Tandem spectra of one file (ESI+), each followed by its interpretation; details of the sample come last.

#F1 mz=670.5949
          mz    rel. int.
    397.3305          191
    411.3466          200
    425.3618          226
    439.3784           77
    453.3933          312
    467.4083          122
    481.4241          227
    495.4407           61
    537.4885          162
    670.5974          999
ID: triacylglycerol; TG 37:0; C40H76O6; [M+NH4]+. Sum composition; the individual chains are not resolved. tR 531 s.
Assigned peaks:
397.3305 C24H45O4+
411.3466 C25H47O4+
425.3618 C26H49O4+
439.3784 C27H51O4+
453.3933 C28H53O4+
467.4083 C29H55O4+
481.4241 C30H57O4+ loss of C10H23NO2
495.4407 C31H59O4+ loss of C9H21NO2
537.4885 C34H65O4+ loss of C6H15NO2
670.5974 precursor

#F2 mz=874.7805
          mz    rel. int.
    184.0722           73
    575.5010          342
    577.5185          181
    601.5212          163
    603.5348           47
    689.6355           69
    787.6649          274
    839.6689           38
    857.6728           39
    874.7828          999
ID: Composition C55H104NO6+; not identified further. Estimated probability 0.99. tR 471 s.
Assigned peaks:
184.0722 C9H12O4+•
575.5010 C37H67O4+
577.5185 C37H69O4+
601.5212 C39H69O4+
603.5348 C39H71O4+
689.6355 C44H83NO4+•
874.7828 precursor

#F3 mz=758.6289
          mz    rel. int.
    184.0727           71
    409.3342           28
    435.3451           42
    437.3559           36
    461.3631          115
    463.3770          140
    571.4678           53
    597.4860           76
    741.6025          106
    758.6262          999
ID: Formula only (level 4): ion C47H84NO6+; adduct uncertain. tR 526 s.
Assigned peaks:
184.0727 C9H12O4+•
409.3342 C28H43NO+•
435.3451 C27H47O4+
461.3631 C29H49O4+
463.3770 C29H51O4+
597.4860 C39H65O4+ loss of C8H19NO2
741.6025 C47H81O6+ loss of NH3
758.6262 precursor

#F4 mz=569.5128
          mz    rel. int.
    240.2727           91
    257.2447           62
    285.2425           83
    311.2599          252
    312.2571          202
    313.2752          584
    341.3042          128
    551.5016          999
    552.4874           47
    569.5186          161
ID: Ion formula probably C35H69O5+. tR 472 s.
Assigned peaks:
285.2425 C17H33O3+
311.2599 C19H35O3+
313.2752 C19H37O3+
341.3042 C21H41O3+
551.5016 C35H67O4+ loss of H2O
569.5186 precursor

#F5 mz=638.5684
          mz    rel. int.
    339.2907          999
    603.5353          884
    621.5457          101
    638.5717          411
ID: Fragments are those of a diacylglycerol. Mass fits DG 18:1_18:1, C39H72O5, as [M+NH4]+. tR 478 s.
Assigned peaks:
339.2907 C21H39O3+
603.5353 C39H71O4+ loss of H2O + NH3
621.5457 C39H73O5+ loss of NH3
638.5717 precursor

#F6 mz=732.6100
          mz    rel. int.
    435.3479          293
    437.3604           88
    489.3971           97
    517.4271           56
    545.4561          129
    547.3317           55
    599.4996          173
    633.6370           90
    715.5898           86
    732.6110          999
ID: triacylglycerol; TG 42:4; C45H78O6; [M+NH4]+. tR 514 s.
Assigned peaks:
435.3479 C27H47O4+
437.3604 C27H49O4+
517.4271 C33H57O4+
545.4561 C35H61O4+ loss of C10H21NO2
715.5898 C45H79O6+ loss of NH3
732.6110 precursor

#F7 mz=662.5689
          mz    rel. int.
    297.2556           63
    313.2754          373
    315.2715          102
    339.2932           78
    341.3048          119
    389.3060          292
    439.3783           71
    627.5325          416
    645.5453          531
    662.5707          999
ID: Head-group and chain ions give diacylglycerol: DG 16:0_22:4, C41H72O5, [M+NH4]+. tR 473 s.
Assigned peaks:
313.2754 C19H37O3+
339.2932 C24H37N+•
341.3048 C21H41O3+
389.3060 C25H41O3+
439.3783 C27H51O4+
627.5325 C41H71O4+ loss of H2O + NH3
645.5453 C41H73O5+ loss of NH3
662.5707 precursor

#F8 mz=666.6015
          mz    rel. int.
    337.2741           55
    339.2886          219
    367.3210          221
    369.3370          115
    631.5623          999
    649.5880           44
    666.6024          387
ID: Fragments are those of a diacylglycerol. Mass fits DG 38:2, C41H76O5, as [M+NH4]+. tR 511 s.
Assigned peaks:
337.2741 C21H37O3+
339.2886 C21H39O3+
367.3210 C23H43O3+
369.3370 C23H45O3+
666.6024 precursor

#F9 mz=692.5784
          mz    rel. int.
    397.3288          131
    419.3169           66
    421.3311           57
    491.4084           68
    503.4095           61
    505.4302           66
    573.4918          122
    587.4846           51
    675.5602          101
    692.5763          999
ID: Level 4: C42H78NO6+. tR 504 s.
Assigned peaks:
419.3169 C26H43O4+
421.3311 C26H45O4+
491.4084 C31H55O4+
503.4095 C32H55O4+ loss of C10H23NO2
573.4918 C40H63NO+•
692.5763 precursor

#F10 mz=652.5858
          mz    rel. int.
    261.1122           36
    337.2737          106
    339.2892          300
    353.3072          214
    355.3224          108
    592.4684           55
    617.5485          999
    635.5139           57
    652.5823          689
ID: Composition C40H78NO5+; not identified further. Estimated probability 1.00. tR 498 s.
Assigned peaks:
337.2737 C21H37O3+
339.2892 C21H39O3+
355.3224 C22H43O3+
617.5485 C40H73O4+ loss of H2O + NH3
652.5823 precursor

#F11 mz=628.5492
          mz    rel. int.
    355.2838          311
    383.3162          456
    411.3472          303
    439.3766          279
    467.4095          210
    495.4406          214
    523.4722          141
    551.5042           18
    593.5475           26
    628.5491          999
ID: Lipid: TG 34:0 (C37H70O6, [M+NH4]+). tR 495 s.
Assigned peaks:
355.2838 C21H39O4+
383.3162 C23H43O4+
411.3472 C25H47O4+
439.3766 C27H51O4+ loss of C10H23NO2
467.4095 C29H55O4+ loss of C8H19NO2
495.4406 C31H59O4+ loss of C6H15NO2
523.4722 C33H63O4+ loss of C4H11NO2
551.5042 C35H67O4+ loss of C2H7NO2
628.5491 precursor

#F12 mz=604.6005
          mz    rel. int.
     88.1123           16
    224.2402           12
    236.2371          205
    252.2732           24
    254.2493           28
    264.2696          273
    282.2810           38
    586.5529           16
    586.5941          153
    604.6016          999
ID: Composition C40H78NO2+; not identified further. Estimated probability 0.99. tR 508 s.
Assigned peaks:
88.1123 C5H14N+
236.2371 C16H30N+
254.2493 C16H32NO+
264.2696 C18H34N+
586.5941 C40H76NO+ loss of H2O
604.6016 precursor

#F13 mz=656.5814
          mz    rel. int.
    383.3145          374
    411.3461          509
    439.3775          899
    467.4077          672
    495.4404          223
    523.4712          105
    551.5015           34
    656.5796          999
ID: Level 3: TG 36:0 | C39H74O6 | [M+NH4]+. tR 520 s.
Assigned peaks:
383.3145 C23H43O4+
411.3461 C25H47O4+
439.3775 C27H51O4+
467.4077 C29H55O4+ loss of C10H23NO2
495.4404 C31H59O4+ loss of C8H19NO2
523.4712 C33H63O4+ loss of C6H15NO2
656.5796 precursor

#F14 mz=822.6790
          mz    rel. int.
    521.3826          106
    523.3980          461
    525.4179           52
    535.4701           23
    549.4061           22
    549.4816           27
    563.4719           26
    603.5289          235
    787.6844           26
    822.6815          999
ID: Ion C49H92NO8+, likely [M+NH4]+ of C49H88O8; structure open. Estimated probability 0.90. tR 522 s.
Assigned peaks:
521.3826 C31H53O6+
523.3980 C31H55O6+
525.4179 C31H57O6+
535.4701 C34H63O4+
822.6815 precursor

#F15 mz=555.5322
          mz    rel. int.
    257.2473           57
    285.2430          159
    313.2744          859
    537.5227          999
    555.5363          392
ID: Composition C35H71O4+; not identified further. Estimated probability 1.00. tR 500 s.
Assigned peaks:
257.2473 C16H33O2+
285.2430 C17H33O3+
313.2744 C19H37O3+
537.5227 C35H69O3+ loss of H2O
555.5363 precursor

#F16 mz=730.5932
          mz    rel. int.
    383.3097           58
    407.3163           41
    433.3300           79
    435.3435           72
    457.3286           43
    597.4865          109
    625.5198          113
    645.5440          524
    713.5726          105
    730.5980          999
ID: triacylglycerol; TG 42:5; C45H76O6; [M+NH4]+. Sum composition; the individual chains are not resolved. tR 504 s.
Assigned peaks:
407.3163 C25H43O4+
433.3300 C27H45O4+
597.4865 C39H65O4+ loss of C6H15NO2
625.5198 C41H69O4+ loss of C4H11NO2
645.5440 C41H73O5+ loss of C4H7NO
713.5726 C45H77O6+ loss of NH3
730.5980 precursor

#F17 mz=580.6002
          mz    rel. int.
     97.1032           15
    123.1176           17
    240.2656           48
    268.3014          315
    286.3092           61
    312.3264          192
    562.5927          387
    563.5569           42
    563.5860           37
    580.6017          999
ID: Ion C38H78NO2+, likely [M+H]+ of C38H77NO2; structure open. Estimated probability 0.97. tR 505 s.
Assigned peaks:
123.1176 C9H15+
268.3014 C18H38N+
286.3092 C18H40NO+
312.3264 C20H42NO+
562.5927 C38H76NO+ loss of H2O
580.6017 precursor
Structure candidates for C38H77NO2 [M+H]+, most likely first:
N-[(2S,3R)-3-hydroxyoctadecan-2-yl]icosanamide, CCCCCCCCCCCCCCCCCCCC(=O)NC(C)C(O)CCCCCCCCCCCCCCC: 29%
N-(1-hydroxyoctadecan-2-yl)icosanamide, CCCCCCCCCCCCCCCCCCCC(=O)NC(CO)CCCCCCCCCCCCCCCC: 10%
something else: 61%

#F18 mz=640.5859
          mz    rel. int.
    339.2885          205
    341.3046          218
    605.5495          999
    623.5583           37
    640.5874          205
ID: Ion C39H78NO5+, likely [M+NH4]+ of C39H74O5; structure open. Estimated probability 1.00. tR 508 s.
Assigned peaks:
339.2885 C21H39O3+
341.3046 C21H41O3+
605.5495 C39H73O4+ loss of H2O + NH3
640.5874 precursor

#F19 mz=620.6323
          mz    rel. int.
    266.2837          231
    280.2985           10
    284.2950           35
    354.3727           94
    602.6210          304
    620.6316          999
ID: Composition C41H82NO2+; not identified further. Estimated probability 1.00. tR 528 s.
Assigned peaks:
266.2837 C18H36N+
284.2950 C18H38NO+
354.3727 C23H48NO+
602.6210 C41H80NO+ loss of H2O
620.6316 precursor

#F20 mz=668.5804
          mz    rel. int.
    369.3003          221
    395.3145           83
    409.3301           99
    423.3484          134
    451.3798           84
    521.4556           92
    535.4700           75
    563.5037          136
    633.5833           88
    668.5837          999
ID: Lipid: TG 37:1 (C40H74O6, [M+NH4]+). tR 513 s.
Assigned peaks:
369.3003 C22H41O4+
395.3145 C24H43O4+
409.3301 C25H45O4+
423.3484 C26H47O4+
451.3798 C28H51O4+
521.4556 C33H61O4+ loss of C7H17NO2
535.4700 C34H63O4+ loss of C6H15NO2
563.5037 C36H67O4+ loss of C4H11NO2
668.5837 precursor

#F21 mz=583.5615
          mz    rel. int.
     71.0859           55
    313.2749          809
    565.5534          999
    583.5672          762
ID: Composition C37H75O4+; not identified further. Estimated probability 1.00. tR 530 s.
Assigned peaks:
71.0859 C5H11+
313.2749 C19H37O3+
565.5534 C37H73O3+ loss of H2O
583.5672 precursor

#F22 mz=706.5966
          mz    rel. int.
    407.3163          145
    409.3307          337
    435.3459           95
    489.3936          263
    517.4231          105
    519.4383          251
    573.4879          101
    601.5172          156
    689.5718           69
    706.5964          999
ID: Level 3: TG 40:3 | C43H76O6 | [M+NH4]+. tR 511 s.
Assigned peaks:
407.3163 C25H43O4+
409.3307 C25H45O4+
435.3459 C27H47O4+
489.3936 C31H53O4+
517.4231 C33H57O4+ loss of C10H23NO2
519.4383 C33H59O4+ loss of C10H21NO2
573.4879 C37H65O4+ loss of C6H15NO2
601.5172 C39H69O4+ loss of C4H11NO2
689.5718 C43H77O6+ loss of NH3
706.5964 precursor

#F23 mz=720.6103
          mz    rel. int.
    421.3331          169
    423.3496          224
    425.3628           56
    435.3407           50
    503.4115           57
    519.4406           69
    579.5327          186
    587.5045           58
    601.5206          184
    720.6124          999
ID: [M+NH4]+ of TG 41:3, C44H78O6 (rule-based lipid annotation). tR 526 s.
Assigned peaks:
421.3331 C26H45O4+
423.3496 C26H47O4+
425.3628 C26H49O4+
503.4115 C32H55O4+
519.4406 C33H59O4+
579.5327 C37H71O4+ loss of C7H11NO2
587.5045 C38H67O4+ loss of C6H15NO2
601.5206 C39H69O4+ loss of C5H13NO2
720.6124 precursor

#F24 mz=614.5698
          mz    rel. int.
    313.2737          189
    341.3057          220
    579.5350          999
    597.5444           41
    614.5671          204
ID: diacylglycerol; DG 16:0_18:0; C37H72O5; [M+NH4]+. tR 503 s.
Assigned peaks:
313.2737 C19H37O3+
341.3057 C21H41O3+
579.5350 C37H71O4+ loss of H2O + NH3
597.5444 C37H73O5+ loss of NH3
614.5671 precursor

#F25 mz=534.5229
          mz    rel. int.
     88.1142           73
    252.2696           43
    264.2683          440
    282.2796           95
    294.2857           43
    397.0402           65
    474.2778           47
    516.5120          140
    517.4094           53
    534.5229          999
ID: [M+H-H2O]+ of Cer 18:1;O2/17:0, C35H69NO3 (rule-based lipid annotation). tR 510 s.
Assigned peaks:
252.2696 C17H34N+
264.2683 C18H34N+
282.2796 C18H36NO+
516.5120 C35H66NO+ loss of H2O
534.5229 precursor

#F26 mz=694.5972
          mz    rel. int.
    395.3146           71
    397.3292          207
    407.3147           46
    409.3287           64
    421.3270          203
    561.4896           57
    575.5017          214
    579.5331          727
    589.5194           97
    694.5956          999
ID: triacylglycerol; TG 39:2; C42H76O6; [M+NH4]+. Only the total of carbons and double bonds is known. tR 520 s.
Assigned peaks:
395.3146 C24H43O4+
397.3292 C24H45O4+
407.3147 C25H43O4+
561.4896 C36H65O4+ loss of C6H15NO2
575.5017 C37H67O4+ loss of C5H13NO2
579.5331 C37H71O4+ loss of C5H9NO2
589.5194 C38H69O4+ loss of C4H11NO2
694.5956 precursor

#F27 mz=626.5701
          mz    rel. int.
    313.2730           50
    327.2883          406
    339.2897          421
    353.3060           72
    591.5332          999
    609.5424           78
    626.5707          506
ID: [M+NH4]+ of DG 17:0_18:1, C38H72O5 (rule-based lipid annotation). tR 490 s.
Assigned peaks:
313.2730 C19H37O3+
327.2883 C20H39O3+
339.2897 C21H39O3+
353.3060 C22H41O3+
591.5332 C38H71O4+ loss of H2O + NH3
609.5424 C38H73O5+ loss of NH3
626.5707 precursor

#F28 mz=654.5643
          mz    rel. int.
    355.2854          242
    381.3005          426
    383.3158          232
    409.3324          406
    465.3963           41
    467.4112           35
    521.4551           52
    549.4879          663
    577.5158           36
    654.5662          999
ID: triacylglycerol; TG 36:1; C39H72O6; [M+NH4]+. tR 503 s.
Assigned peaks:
355.2854 C21H39O4+
381.3005 C23H41O4+
383.3158 C23H43O4+
409.3324 C25H45O4+
465.3963 C29H53O4+ loss of C10H23NO2
467.4112 C29H55O4+ loss of C10H21NO2
521.4551 C33H61O4+ loss of C6H15NO2
549.4879 C35H65O4+ loss of C4H11NO2
654.5662 precursor

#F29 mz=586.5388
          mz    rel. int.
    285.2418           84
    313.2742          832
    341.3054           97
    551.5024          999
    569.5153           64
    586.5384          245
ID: DG 16:0_16:0, C35H68O5, [M+NH4]+; diacylglycerol by its class-specific fragments. The spectrum gives chain length, not branching or attachment site. tR 472 s.
Assigned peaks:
285.2418 C17H33O3+
313.2742 C19H37O3+
341.3054 C21H41O3+
551.5024 C35H67O4+ loss of H2O + NH3
569.5153 C35H69O5+ loss of NH3
586.5384 precursor

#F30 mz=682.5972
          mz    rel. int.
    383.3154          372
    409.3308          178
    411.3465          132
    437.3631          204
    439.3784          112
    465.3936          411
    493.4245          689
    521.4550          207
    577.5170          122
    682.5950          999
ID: [M+NH4]+ of TG 38:1, C41H76O6 (rule-based lipid annotation). tR 523 s.
Assigned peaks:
383.3154 C23H43O4+
409.3308 C25H45O4+
411.3465 C25H47O4+
437.3631 C27H49O4+
439.3784 C27H51O4+
465.3936 C29H53O4+
493.4245 C31H57O4+ loss of C10H23NO2
521.4550 C33H61O4+ loss of C8H19NO2
577.5170 C37H69O4+ loss of C4H11NO2
682.5950 precursor

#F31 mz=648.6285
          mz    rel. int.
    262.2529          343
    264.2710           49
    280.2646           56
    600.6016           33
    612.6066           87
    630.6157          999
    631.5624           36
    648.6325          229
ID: Ion C42H82NO3+, likely [M+H]+ of C42H81NO3; structure open. Estimated probability 0.99. tR 509 s.
Assigned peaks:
262.2529 C18H32N+
280.2646 C18H34NO+
612.6066 C42H78NO+ loss of 2 H2O
630.6157 C42H80NO2+ loss of H2O
648.6325 precursor

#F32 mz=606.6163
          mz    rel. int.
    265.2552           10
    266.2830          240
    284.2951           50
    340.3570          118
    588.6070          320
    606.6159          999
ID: Composition C40H80NO2+; not identified further. Estimated probability 1.00. tR 508 s.
Assigned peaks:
266.2830 C18H36N+
284.2951 C18H38NO+
340.3570 C22H46NO+
588.6070 C40H78NO+ loss of H2O
606.6159 precursor

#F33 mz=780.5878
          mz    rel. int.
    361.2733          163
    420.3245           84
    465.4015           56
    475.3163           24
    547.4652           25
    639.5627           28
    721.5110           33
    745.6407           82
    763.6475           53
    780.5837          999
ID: Not annotated. tR 473 s.

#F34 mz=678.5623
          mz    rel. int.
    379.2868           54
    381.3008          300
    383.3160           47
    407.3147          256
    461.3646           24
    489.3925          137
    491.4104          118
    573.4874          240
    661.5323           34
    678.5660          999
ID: Lipid: TG 38:3 (C41H72O6, [M+NH4]+). tR 486 s.
Assigned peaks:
381.3008 C23H41O4+
383.3160 C23H43O4+
407.3147 C25H43O4+
461.3646 C29H49O4+
489.3925 C31H53O4+ loss of C10H23NO2
491.4104 C31H55O4+ loss of C10H21NO2
573.4874 C37H65O4+ loss of C4H11NO2
678.5660 precursor

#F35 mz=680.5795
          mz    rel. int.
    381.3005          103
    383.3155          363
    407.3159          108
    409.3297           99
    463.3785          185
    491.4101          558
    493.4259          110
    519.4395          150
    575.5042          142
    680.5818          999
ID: Level 3: TG 38:2 | C41H74O6 | [M+NH4]+. tR 503 s.
Assigned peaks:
381.3005 C23H41O4+
383.3155 C23H43O4+
407.3159 C25H43O4+
409.3297 C25H45O4+
463.3785 C29H51O4+
491.4101 C31H55O4+ loss of C10H23NO2
493.4259 C31H57O4+ loss of C10H21NO2
519.4395 C33H59O4+ loss of C8H19NO2
575.5042 C37H67O4+ loss of C4H11NO2
680.5818 precursor

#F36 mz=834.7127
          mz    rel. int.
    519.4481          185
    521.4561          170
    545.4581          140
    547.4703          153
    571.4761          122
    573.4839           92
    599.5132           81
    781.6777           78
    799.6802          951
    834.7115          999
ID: No confident match or formula. tR 509 s.

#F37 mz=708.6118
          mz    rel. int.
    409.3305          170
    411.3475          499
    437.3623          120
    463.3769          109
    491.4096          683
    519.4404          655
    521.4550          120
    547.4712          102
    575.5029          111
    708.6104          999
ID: Level 3: TG 40:2 | C43H78O6 | [M+NH4]+. Sum composition; the individual chains are not resolved. tR 528 s.
Assigned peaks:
409.3305 C25H45O4+
411.3475 C25H47O4+
437.3623 C27H49O4+
463.3769 C29H51O4+
491.4096 C31H55O4+
519.4404 C33H59O4+ loss of C10H23NO2
521.4550 C33H61O4+ loss of C10H21NO2
547.4712 C35H63O4+ loss of C8H19NO2
575.5029 C37H67O4+ loss of C6H15NO2
708.6104 precursor

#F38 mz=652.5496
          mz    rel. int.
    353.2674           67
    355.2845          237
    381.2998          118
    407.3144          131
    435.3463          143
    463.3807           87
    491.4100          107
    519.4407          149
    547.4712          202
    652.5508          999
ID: Lipid: TG 36:2 (C39H70O6, [M+NH4]+). tR 478 s.
Assigned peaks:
353.2674 C21H37O4+
355.2845 C21H39O4+
381.2998 C23H41O4+
407.3144 C25H43O4+
435.3463 C27H47O4+
463.3807 C29H51O4+ loss of C10H23NO2
491.4100 C31H55O4+ loss of C8H19NO2
519.4407 C33H59O4+ loss of C6H15NO2
547.4712 C35H63O4+ loss of C4H11NO2
652.5508 precursor

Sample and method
Species: Homo sapiens
Sample metadata: treatment: one hour after acute exercise; material: subcutaneous adipose tissue; method: QTOF positive mode
Study: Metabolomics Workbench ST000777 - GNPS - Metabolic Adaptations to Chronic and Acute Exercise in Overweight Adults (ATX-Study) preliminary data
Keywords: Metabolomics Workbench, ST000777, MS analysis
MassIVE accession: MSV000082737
